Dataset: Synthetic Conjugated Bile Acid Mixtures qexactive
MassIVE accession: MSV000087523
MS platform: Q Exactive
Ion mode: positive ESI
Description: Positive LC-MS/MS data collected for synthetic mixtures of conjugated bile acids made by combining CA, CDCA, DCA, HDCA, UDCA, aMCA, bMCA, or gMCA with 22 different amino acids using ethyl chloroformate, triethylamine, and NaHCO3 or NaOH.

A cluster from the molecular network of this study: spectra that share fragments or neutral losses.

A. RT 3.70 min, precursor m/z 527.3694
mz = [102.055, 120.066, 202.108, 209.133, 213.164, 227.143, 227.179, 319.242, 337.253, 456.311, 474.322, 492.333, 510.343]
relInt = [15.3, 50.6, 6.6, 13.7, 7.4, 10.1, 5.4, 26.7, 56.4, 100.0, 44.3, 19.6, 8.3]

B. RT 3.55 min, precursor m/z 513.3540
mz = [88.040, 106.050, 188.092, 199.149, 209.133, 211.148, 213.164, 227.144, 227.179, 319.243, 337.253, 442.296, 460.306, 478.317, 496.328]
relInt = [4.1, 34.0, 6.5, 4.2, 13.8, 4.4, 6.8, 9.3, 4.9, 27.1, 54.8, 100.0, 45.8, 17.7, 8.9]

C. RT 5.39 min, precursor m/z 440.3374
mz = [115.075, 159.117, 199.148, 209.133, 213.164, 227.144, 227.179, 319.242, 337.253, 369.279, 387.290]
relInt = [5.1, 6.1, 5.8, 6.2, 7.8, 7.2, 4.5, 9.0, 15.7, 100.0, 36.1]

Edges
B to A: +14.015, +CH2
C to B: +73.017, +C2H3NO2

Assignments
B: Ser-CA, CC(CCC(=O)NC(CO)C(=O)O)C1CCC2C3C(O)CC4CC(O)CCC4(C)C3CC(O)C12C or a close isomer (C27H45NO7, [M+NH4]+). Class: Steroids and steroid derivatives.
A: Likely formula C28H47NO7 ([M+NH4]+, ion C28H51N2O7+). Class: Steroids and steroid derivatives.
C: Peaks explained: 387.290 C25H39O3+, 369.279 C25H37O2+, 337.253 C24H33O+, 213.164 C16H21+, 209.133 C16H17+, 159.117 C12H15+. Level 3: C25H42O5 | [M+NH4]+ | Cholic Acid, Methyl Ester or isomer | COC(=O)CCC(C)C1CCC2C3C(O)CC4CC(O)CCC4(C)C3CC(O)C12C. Compound class: Lipids and lipid-like molecules > Steroids and steroid derivatives.
